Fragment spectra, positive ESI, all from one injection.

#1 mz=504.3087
55.0551	6	C4H7+
67.0550	16	C5H7+
69.0706	10	C5H9+
79.0549	8	C6H7+
81.0705	30	C6H9+
83.0857	6	C6H11+
93.0703	17	C7H9+
95.0861	24	C7H11+
107.0858	9	C8H11+
109.1015	14	C8H13+
119.0858	8	C9H11+
121.1013	14	C9H13+
135.1170	9	C10H15+
257.1542	7	C17H21O2+
363.2888	100	C23H39O3+
364.2939	14
485.3595	14
-> Fragments are those of a lysophosphatidylethanolamine. Mass fits LPE 20:3, C25H46NO7P, as [M+H]+. It comes off at 6.1 min.

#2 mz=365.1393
80.0361	4
81.0708	5	C6H9+
95.0859	6	C7H11+
109.1011	4	C8H13+
119.0860	6	C9H11+
132.8754	4
133.1019	6	C10H13+
159.1169	10	C12H15+
165.0906	5	C10H13O2+
215.1794	21	C16H23+
224.7738	4
237.1613	7
241.1592	4
283.1669	100	C17H24NaO2+
284.1705	9
285.1827	9	C17H26NaO2+
288.7918	4
301.1790	10
319.1328	9
319.1883	5
347.1851	6
365.1399	43	C17H26NaO5S+ (precursor)
-> C17H26NaO5S+; most likely C17H26O5S as [M+Na]+. No structure assigned. Estimated probability 0.95. It comes off at 3.6 min.

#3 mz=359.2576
81.0704	16	C6H9+
95.0858	13	C7H11+
105.0700	12	C8H9+
107.0856	13	C8H11+
109.1015	10	C8H13+
119.0856	11	C9H11+
121.1014	21	C9H13+
133.1015	11	C10H13+
135.1169	11	C10H15+
137.0599	10
145.1012	14	C11H13+
147.1163	20	C11H15+
159.1168	40	C12H15+
161.1321	25	C12H17+
173.1323	17	C13H17+
185.1323	9	C14H17+
199.1484	17	C15H19+
281.2260	10
319.1877	10
323.2361	23	C23H31O+
341.2471	100	C23H33O2+
359.2586	38	C23H35O3+ (precursor)
-> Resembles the [M+H-H2O]+ spectrum of Deoxycholic acid (CC(CCC(=O)O)C1CCC2C3CCC4CC(O)CCC4(C)C3CC(O)C12C, m/z 375.2894); the precursor differs by -CH4. That gives C23H35O3+. The formula is firmer than the structure. It comes off at 4.1 min.

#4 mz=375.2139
79.0546	2	C6H7+
81.0704	4	C6H9+
93.0701	2	C7H9+
95.0858	4	C7H11+
107.0859	5	C8H11+
119.0856	3	C9H11+
121.1013	3	C9H13+
122.0793	2
143.0860	3	C11H11+
147.1177	3	C11H15+
159.1160	4
200.1054	3
250.1709	4	C19H22+•
329.1570	3
339.1935	4
339.2326	3
356.2649	10
357.1673	3
357.2051	26	C20H30NaO4+
357.2710	3
358.2072	4
375.2141	100	C20H32NaO5+ (precursor)
-> C20H32NaO5+; most likely C20H32O5 as [M+Na]+. No structure assigned. Estimated probability 0.94. It comes off at 4.2 min.

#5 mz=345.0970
70.0658	20
84.0451	9
86.0970	30
107.0494	14	C7H7O+
123.0442	62	C7H7O2+
135.0442	63	C8H7O2+
136.0523	10	C8H8O2+•
137.0597	24	C8H9O2+
139.0387	15	C7H7O3+
151.0391	17	C8H7O3+
163.0388	9	C9H7O3+
165.0546	11	C9H9O3+
169.0495	29	C8H9O4+
179.0338	17	C9H7O4+
181.0492	25	C9H9O4+
193.0497	14	C10H9O4+
194.0568	11	C10H10O4+•
209.0445	55	C10H9O5+
257.0813	11	C15H13O4+
285.0756	15	C16H13O5+
303.0864	100	C16H15O6+
345.0978	48	C18H17O7+ (precursor)
-> Best formula C18H16O7 as [M+H]+; not identified further. It comes off at 3.1 min.

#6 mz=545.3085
70.0658	10	C4H8N+
72.0814	14	C4H10N+
84.0453	7	C4H6NO+
86.0969	24	C5H12N+
130.0654	12	C9H8N+
132.0806	13	C9H10N+
145.1836	6
155.1184	7	C8H15N2O+
157.9721	6	C4NO6+
159.0917	100	C10H11N2+
170.0602	18	C11H8NO+
182.1288	32	C9H16N3O+
183.1126	20	C9H15N2O2+
187.0866	15	C11H11N2O+
200.1391	32	C9H18N3O2+
201.9188	5
210.1241	10	C10H16N3O2+
228.1351	11	C10H18N3O3+
298.1196	12	C16H16N3O3+
301.1549	23	C17H21N2O3+
315.1462	8	C16H19N4O3+
318.1817	15	C17H24N3O3+
-> C27H41N6O6+; most likely C27H40N6O6 as [M+H]+. No structure assigned. Likely class: Polypeptides. Estimated probability 0.99. It comes off at 3.4 min.

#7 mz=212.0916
55.0550	24	C4H7+
70.0658	26	C4H8N+
72.0814	8	C4H10N+
83.0496	17	C5H7O+
84.0813	13	C5H10N+
86.0970	18
101.0602	51	C5H9O2+
110.0603	8	C6H8NO+
110.0715	13
111.0442	6	C6H7O2+
112.0396	64	C5H6NO2+
120.0810	9	C8H10N+
126.0550	7	C6H8NO2+
139.0389	11	C7H7O3+
152.0706	14	C8H10NO2+
166.0852	10
167.0815	7
167.1177	20
168.0665	6	C8H10NO3+
194.0809	12	C10H12NO3+
195.1123	9
212.0907	100	C10H14NO4+ (precursor)
-> C10H14NO4+; most likely C10H13NO4 as [M+H]+. No structure assigned. Estimated probability 0.81. It comes off at 0.5 min.

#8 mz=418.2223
60.0451	8	C2H6NO+
88.0399	7	C3H6NO2+
95.0860	5	C7H11+
105.0698	4	C8H9+
106.0502	38	C3H8NO3+
107.0860	4
109.1016	6	C8H13+
119.0855	4
121.1015	4	C9H13+
131.0855	23	C10H11+
133.1012	16	C10H13+
145.1014	3
157.1014	7	C12H13+
183.1154	4
239.1801	10	C18H23+
285.1846	100	C19H25O2+
285.2161	5
286.1869	11
290.1392	7	C16H20NO4+
372.2165	8	C22H30NO4+
399.2505	4
418.2232	10	C23H32NO6+ (precursor)
-> Composition C23H32NO6+; not identified further. Likely class: Prenol lipids. Estimated probability 0.98. It comes off at 4.4 min.

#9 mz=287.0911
81.0706	5
95.0858	5
105.0698	4
107.0858	5
121.1013	6
123.1170	4
133.0649	6	C9H9O+
133.1013	6
135.0805	3	C9H11O+
135.1159	4
147.0447	4
147.1165	6
153.0182	100	C7H5O4+
154.0214	5
159.1172	4
161.0597	67	C10H9O2+
167.0332	4
171.0291	8	C7H7O5+
187.1471	3
241.1949	5
269.2263	5
287.0913	98	C16H15O5+ (precursor)
-> C16H14O5, [M+H]+: isosakuranetin or an isomer (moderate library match). COc1ccc(C2CC(=O)c3c(O)cc(O)cc3O2)cc1. Compound class: Flavonoids. It comes off at 5.0 min.

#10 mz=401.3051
93.0704	16	C7H9+
95.0861	25	C7H11+
105.0703	14	C8H9+
107.0860	24	C8H11+
109.1015	16	C8H13+
111.0807	19
113.0963	16
121.1015	18	C9H13+
129.0912	29
133.1012	22	C10H13+
145.1008	27	C11H13+
147.1167	22	C11H15+
157.1011	13	C12H13+
159.1174	36	C12H15+
197.1322	12	C15H17+
199.1472	13
211.1479	13	C16H19+
213.1638	14	C16H21+
253.1950	14
365.2841	16	C26H37O+
383.2946	69	C26H39O2+
401.3060	100	C26H41O3+ (precursor)
-> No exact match. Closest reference: 9-acetyl-17-hydroxy-10,14-dimethyl-20-oxahexacyclo[11.9.0.0<2,10>.0<4,9>.0<14, 19>.0<19,21>]docosane, CC(=O)C12CCCCC1CC1C3CC4OC45CC(O)CCC5(C)C3CCC12C ([M+H]+ 387.2894), shifted by +14.0157 (+CH2). So [M+H]+ of C26H40O3. Treat the relationship as a lead only. It comes off at 3.8 min.

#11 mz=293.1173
108.0812	15
150.0911	5
168.1022	41
211.0758	11	C14H11O2+
221.0962	7	C16H13O+
223.0753	11	C15H11O2+
229.1011	4	C18H13+
231.0806	7	C17H11O+
233.0963	8	C17H13O+
237.0909	6	C16H13O2+
247.1119	10	C18H15O+
249.0910	28	C17H13O2+
250.0979	7
251.1066	17	C17H15O2+
257.0959	14	C19H13O+
260.0837	5
265.0860	5	C17H13O3+
265.1224	12	C18H17O2+
275.1064	100	C19H15O2+
275.1699	5
276.1110	10
293.1160	82	C19H17O3+ (precursor)
-> Composition C19H17O3+; not identified further. Estimated probability 1.00. It comes off at 3.2 min.

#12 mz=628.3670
70.0658	100	C4H8N+
84.0449	16	C4H6NO+
86.0970	44	C5H12N+
89.0714	16	C3H9N2O+
101.0715	37	C4H9N2O+
132.1019	26	C6H14NO2+
141.1019	14	C7H13N2O+
157.0972	84	C7H13N2O2+
169.0974	17	C8H13N2O2+
183.0770	13	C8H11N2O3+
185.0921	82	C8H13N2O3+
196.1445	11	C10H18N3O+
197.1293	15	C10H17N2O2+
200.1030	36	C8H14N3O3+
214.1549	11	C10H20N3O2+
238.1188	35	C11H16N3O3+
256.1294	48	C11H18N3O4+
273.1557	28	C11H21N4O4+
297.1555	35
384.1876	54	C16H26N5O6+
469.2781	10	C21H37N6O6+
497.2708	20	C22H37N6O7+
-> C28H50N7O9+; most likely C28H49N7O9 as [M+H]+. No structure assigned. Likely class: Polypeptides. Estimated probability 0.96. It comes off at 2.9 min.

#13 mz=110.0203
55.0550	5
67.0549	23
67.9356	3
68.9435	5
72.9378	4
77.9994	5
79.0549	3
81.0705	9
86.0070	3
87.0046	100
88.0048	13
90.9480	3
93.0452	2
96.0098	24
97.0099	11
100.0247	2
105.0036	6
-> No confident match or formula. It comes off at 6.0 min.

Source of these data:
Source: Rattus norvegicus
Instrument: Q Exactive
Material: feces
Strain: Sprague Dawley
Time: time point 2
Extract: methanol-water methanol-water (1:1)
Method: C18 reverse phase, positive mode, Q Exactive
Treatment: prebiotic diet (GOS and polydextrose)
Latitude and longitude as deposited: 42.06 N, 87.67 W
Study: ONR Primary - Stool and Plasma
